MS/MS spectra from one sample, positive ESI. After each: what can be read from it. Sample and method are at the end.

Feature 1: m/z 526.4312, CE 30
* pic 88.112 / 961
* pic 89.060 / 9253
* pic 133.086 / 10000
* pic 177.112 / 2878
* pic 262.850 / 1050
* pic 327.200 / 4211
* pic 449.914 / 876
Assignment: C27H60NO8+; most likely C27H56O8 as [M+NH4]+. No structure assigned. Likely class: Organooxygen compounds. It comes off at 21.1 min.
Candidates for C27H56O8 [M+NH4]+, with the chance of each: 0.19 CCCCCCCCCCCCCOCCOCCOCCOCCOCCOCCOCCO | 0.10 CCCCCCCCCCCC(C)OCCOCCOCCOCCOCCOCCOCCO (in silico) | 0.71 not listed
Peak formulas, by exact mass: 327.200 C14H31O8+

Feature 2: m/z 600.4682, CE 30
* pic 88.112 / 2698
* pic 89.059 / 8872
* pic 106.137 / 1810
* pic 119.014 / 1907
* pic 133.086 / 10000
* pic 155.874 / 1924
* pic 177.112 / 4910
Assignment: The ion is C30H66NO10+. Likely class: Organooxygen compounds. It comes off at 21.1 min.
Peak formulas, by exact mass: 89.059 C4H9O2+ | 133.086 C6H13O3+ | 177.112 C8H17O4+

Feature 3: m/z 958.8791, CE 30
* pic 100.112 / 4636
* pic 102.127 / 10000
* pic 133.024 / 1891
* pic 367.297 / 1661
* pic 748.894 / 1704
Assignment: The ion is C61H116NO6+. Likely class: Glycerolipids. It comes off at 21.1 min.

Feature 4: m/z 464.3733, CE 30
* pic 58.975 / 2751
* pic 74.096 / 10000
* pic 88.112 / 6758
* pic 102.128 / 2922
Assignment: The ion is C28H50NO4+. It comes off at 21.2 min.
Peak formulas, by exact mass: 74.096 C4H12N+ | 88.112 C5H14N+ | 102.128 C6H16N+

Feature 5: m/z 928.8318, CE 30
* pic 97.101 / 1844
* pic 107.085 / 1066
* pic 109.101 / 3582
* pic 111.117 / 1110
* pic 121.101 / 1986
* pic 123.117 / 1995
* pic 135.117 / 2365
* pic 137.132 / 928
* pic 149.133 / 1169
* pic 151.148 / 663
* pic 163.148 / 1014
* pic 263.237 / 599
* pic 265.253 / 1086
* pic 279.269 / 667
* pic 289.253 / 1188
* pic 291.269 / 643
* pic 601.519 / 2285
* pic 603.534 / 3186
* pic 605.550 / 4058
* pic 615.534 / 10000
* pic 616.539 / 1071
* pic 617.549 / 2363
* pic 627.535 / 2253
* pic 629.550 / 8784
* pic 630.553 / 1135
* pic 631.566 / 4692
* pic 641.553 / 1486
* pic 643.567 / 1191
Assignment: Lipid: TG 56:4 (C59H106O6, [M+NH4]+). Only the total of carbons and double bonds is known. It comes off at 21.2 min.
Peak formulas, by exact mass: 97.101 C7H13+ | 107.085 C8H11+ | 109.101 C8H13+ | 111.117 C8H15+ | 121.101 C9H13+ | 123.117 C9H15+ | 135.117 C10H15+ | 137.132 C10H17+ | 149.133 C11H17+ | 151.148 C11H19+ | 163.148 C12H19+ | 263.237 C18H31O+ | 265.253 C18H33O+ | 289.253 C20H33O+ | 601.519 C39H69O4+ | 603.534 C39H71O4+ | 605.550 C39H73O4+ | 615.534 C40H71O4+ | 617.549 C40H73O4+ | 627.535 C41H71O4+ | 629.550 C41H73O4+ | 631.566 C41H75O4+

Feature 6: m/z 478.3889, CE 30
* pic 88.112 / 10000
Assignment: The ion is C29H52NO4+. Likely class: Steroids and steroid derivatives. It comes off at 21.2 min.
Peak formulas, by exact mass: 88.112 C5H14N+

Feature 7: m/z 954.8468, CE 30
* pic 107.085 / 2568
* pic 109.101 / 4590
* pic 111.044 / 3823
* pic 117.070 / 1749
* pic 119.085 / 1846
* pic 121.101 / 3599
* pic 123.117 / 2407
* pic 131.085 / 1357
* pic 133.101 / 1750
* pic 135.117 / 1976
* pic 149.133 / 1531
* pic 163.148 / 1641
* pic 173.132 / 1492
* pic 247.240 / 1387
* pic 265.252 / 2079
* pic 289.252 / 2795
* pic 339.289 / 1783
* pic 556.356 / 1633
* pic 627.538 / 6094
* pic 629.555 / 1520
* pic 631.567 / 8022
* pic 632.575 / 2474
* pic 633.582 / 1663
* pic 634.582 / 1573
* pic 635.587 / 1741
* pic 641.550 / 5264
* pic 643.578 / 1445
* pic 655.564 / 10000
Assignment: C61H112NO6+; most likely C61H108O6 as [M+NH4]+. No structure assigned. Likely class: Glycerolipids. It comes off at 21.2 min.
Peak formulas, by exact mass: 107.085 C8H11+ | 109.101 C8H13+ | 111.044 C6H7O2+ | 117.070 C9H9+ | 119.085 C9H11+ | 121.101 C9H13+ | 123.117 C9H15+ | 131.085 C10H11+ | 133.101 C10H13+ | 135.117 C10H15+ | 149.133 C11H17+ | 163.148 C12H19+ | 173.132 C13H17+ | 265.252 C18H33O+ | 289.252 C20H33O+ | 339.289 C21H39O3+ | 633.582 C41H77O4+ | 641.550 C42H73O4+ | 655.564 C43H75O4+

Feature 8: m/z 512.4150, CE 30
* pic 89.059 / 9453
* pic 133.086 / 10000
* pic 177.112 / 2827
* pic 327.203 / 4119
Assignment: C26H58NO8+; most likely C26H54O8 as [M+NH4]+. No structure assigned. Likely class: Organooxygen compounds. It comes off at 21.2 min.
Candidates for C26H54O8 [M+NH4]+, with the chance of each: 0.30 Dodecylheptaglycol, CCCCCCCCCCCCOCCOCCOCCOCCOCCOCCOCCO | 0.05 CCCCCCCCCCC(C)OCCOCCOCCOCCOCCOCCOCCO (in silico) | 0.65 not listed
Peak formulas, by exact mass: 89.059 C4H9O2+ | 133.086 C6H13O3+ | 177.112 C8H17O4+

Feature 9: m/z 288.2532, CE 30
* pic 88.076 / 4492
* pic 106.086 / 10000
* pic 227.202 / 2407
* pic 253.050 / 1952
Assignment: [M+H]+ of C16H33NO3: Lauryl diethanolamide, CCCCCCCCCCCC(=O)N(CCO)CCO, or an isomer much like it. Likely class: Fatty Acyls. It comes off at 21.2 min.
Candidates for C16H33NO3 [M+H]+, with the chance of each: 0.16 Lauryl diethanolamide, CCCCCCCCCCCC(=O)N(CCO)CCO | 0.84 not listed
Peak formulas, by exact mass: 88.076 C4H10NO+ | 106.086 C4H12NO2+

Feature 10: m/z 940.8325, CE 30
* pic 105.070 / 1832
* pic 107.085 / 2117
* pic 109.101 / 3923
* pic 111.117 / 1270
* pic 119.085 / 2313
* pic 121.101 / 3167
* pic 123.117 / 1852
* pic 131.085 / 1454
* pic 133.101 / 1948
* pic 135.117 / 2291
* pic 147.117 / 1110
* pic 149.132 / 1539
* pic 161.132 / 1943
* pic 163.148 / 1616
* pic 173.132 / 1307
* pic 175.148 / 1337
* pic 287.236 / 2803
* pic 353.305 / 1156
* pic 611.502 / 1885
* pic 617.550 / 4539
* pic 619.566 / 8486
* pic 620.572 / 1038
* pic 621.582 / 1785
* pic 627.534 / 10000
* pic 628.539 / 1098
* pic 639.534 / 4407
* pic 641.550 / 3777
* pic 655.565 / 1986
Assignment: Best ion formula, uncertain: C60H110NO6+. It comes off at 21.2 min.
Peak formulas, by exact mass: 105.070 C8H9+ | 107.085 C8H11+ | 109.101 C8H13+ | 111.117 C8H15+ | 119.085 C9H11+ | 121.101 C9H13+ | 123.117 C9H15+ | 131.085 C10H11+ | 133.101 C10H13+ | 135.117 C10H15+ | 147.117 C11H15+ | 149.132 C11H17+ | 161.132 C12H17+ | 163.148 C12H19+ | 173.132 C13H17+ | 175.148 C13H19+ | 287.236 C20H31O+ | 353.305 C22H41O3+ | 611.502 C40H67O4+ | 617.550 C40H73O4+ | 619.566 C40H75O4+ | 621.582 C40H77O4+ | 627.534 C41H71O4+ | 639.534 C42H71O4+ | 641.550 C42H73O4+ | 655.565 C43H75O4+

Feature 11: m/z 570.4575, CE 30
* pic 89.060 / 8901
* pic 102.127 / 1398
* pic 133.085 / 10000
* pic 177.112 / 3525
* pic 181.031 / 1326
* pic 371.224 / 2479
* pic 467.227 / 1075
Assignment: C29H64NO9+; most likely C29H60O9 as [M+NH4]+. No structure assigned. Likely class: Organooxygen compounds. It comes off at 21.2 min.
Candidates for C29H60O9 [M+NH4]+, with the chance of each: 0.26 CCCCCCCCCCCC(C)OCCOCCOCCOCCOCCOCCOCCOCCO | 0.14 CCCCCCCCCCCCCOCCOCCOCCOCCOCCOCCOCCOCCO | 0.04 CCCCCCCCCCC(CC)OCCOCCOCCOCCOCCOCCOCCOCCO (in silico) | 0.03 CCCCCCC(CCCCCC)OCCOCCOCCOCCOCCOCCOCCOCCO (in silico) | 0.53 not listed
Peak formulas, by exact mass: 89.060 C4H9O2+ | 133.085 C6H13O3+ | 177.112 C8H17O4+

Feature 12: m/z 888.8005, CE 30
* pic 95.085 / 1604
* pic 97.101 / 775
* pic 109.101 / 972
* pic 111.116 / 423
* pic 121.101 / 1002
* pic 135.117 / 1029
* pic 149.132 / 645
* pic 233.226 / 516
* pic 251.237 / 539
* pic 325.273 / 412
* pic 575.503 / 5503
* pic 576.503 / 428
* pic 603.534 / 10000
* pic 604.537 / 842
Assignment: triacylglycerol; TG 53:3; C56H102O6; [M+NH4]+. It comes off at 21.2 min.
Peak formulas, by exact mass: 95.085 C7H11+ | 97.101 C7H13+ | 109.101 C8H13+ | 111.116 C8H15+ | 121.101 C9H13+ | 135.117 C10H15+ | 149.132 C11H17+ | 233.226 C17H29+ | 251.237 C17H31O+ | 325.273 C20H37O3+ | 575.503 C37H67O4+ | 603.534 C39H71O4+

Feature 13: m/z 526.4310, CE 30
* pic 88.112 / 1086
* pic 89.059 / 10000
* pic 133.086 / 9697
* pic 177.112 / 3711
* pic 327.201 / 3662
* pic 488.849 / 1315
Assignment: C27H60NO8+; most likely C27H56O8 as [M+NH4]+. No structure assigned. Likely class: Organooxygen compounds. It comes off at 21.2 min.
Candidates for C27H56O8 [M+NH4]+, with the chance of each: 0.19 CCCCCCCCCCCCCOCCOCCOCCOCCOCCOCCOCCO | 0.10 CCCCCCCCCCCC(C)OCCOCCOCCOCCOCCOCCOCCO (in silico) | 0.71 not listed
Peak formulas, by exact mass: 327.201 C14H31O8+

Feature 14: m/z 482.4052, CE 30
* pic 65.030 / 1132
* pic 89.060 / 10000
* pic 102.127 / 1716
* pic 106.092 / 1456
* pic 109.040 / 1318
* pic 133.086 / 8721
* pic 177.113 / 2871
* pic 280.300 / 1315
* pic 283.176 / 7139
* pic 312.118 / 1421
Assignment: C25H56NO7+; most likely C25H52O7 as [M+NH4]+. No structure assigned. Likely class: Organooxygen compounds. It comes off at 21.3 min.
Candidates for C25H52O7 [M+NH4]+, with the chance of each: 0.28 CCCCCCCCCCCCCOCCOCCOCCOCCOCCOCCO | 0.06 CCCCCCCCCCCC(C)OCCOCCOCCOCCOCCOCCO (in silico) | 0.66 not listed
Peak formulas, by exact mass: 283.176 C12H27O7+

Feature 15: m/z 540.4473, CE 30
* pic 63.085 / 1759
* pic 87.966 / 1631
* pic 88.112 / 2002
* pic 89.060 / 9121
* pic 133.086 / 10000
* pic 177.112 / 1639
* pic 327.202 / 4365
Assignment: The ion is C28H62NO8+. Likely class: Organooxygen compounds. It comes off at 21.3 min.

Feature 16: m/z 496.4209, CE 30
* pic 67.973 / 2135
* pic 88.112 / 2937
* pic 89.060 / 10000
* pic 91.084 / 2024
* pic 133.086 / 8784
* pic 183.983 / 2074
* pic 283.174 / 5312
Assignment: The ion is C26H58NO7+. It comes off at 21.3 min.
Peak formulas, by exact mass: 283.174 C12H27O7+

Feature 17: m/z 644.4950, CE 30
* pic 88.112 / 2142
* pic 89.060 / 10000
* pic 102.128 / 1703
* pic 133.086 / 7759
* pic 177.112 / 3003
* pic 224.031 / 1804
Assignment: The ion is C32H70NO11+. Likely class: Organooxygen compounds. It comes off at 21.3 min.
Peak formulas, by exact mass: 89.060 C4H9O2+ | 133.086 C6H13O3+ | 177.112 C8H17O4+

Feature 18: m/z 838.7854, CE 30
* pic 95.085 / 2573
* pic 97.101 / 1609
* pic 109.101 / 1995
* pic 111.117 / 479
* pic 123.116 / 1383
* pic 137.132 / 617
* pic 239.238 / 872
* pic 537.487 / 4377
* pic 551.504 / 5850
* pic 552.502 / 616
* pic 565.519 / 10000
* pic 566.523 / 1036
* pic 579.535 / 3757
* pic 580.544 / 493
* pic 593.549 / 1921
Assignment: Lipid: TG 49:0 (C52H100O6, [M+NH4]+). It comes off at 21.3 min.
Peak formulas, by exact mass: 95.085 C7H11+ | 97.101 C7H13+ | 109.101 C8H13+ | 111.117 C8H15+ | 123.116 C9H15+ | 137.132 C10H17+ | 537.487 C34H65O4+ | 551.504 C35H67O4+ | 565.519 C36H69O4+ | 579.535 C37H71O4+ | 593.549 C38H73O4+

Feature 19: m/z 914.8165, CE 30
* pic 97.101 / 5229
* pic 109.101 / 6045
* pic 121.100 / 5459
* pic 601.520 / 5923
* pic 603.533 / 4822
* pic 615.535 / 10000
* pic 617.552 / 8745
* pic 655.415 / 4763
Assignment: Lipid: TG 55:4 (C58H104O6, [M+NH4]+). Sum composition; the individual chains are not resolved. It comes off at 21.3 min.
Peak formulas, by exact mass: 97.101 C7H13+ | 109.101 C8H13+ | 121.100 C9H13+ | 603.533 C39H71O4+

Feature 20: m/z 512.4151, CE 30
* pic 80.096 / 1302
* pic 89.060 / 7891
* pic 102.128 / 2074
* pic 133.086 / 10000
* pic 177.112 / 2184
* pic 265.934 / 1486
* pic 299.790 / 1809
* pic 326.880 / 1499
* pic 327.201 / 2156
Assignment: The ion is C26H58NO8+. Likely class: Organooxygen compounds. It comes off at 21.3 min.
Peak formulas, by exact mass: 89.060 C4H9O2+ | 133.086 C6H13O3+ | 177.112 C8H17O4+ | 327.201 C14H31O8+

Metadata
MS platform: Thermo Orbitrap ID-X Tribrid
Method: positive mode lipidomics, C18
Run type: pooled QC
Run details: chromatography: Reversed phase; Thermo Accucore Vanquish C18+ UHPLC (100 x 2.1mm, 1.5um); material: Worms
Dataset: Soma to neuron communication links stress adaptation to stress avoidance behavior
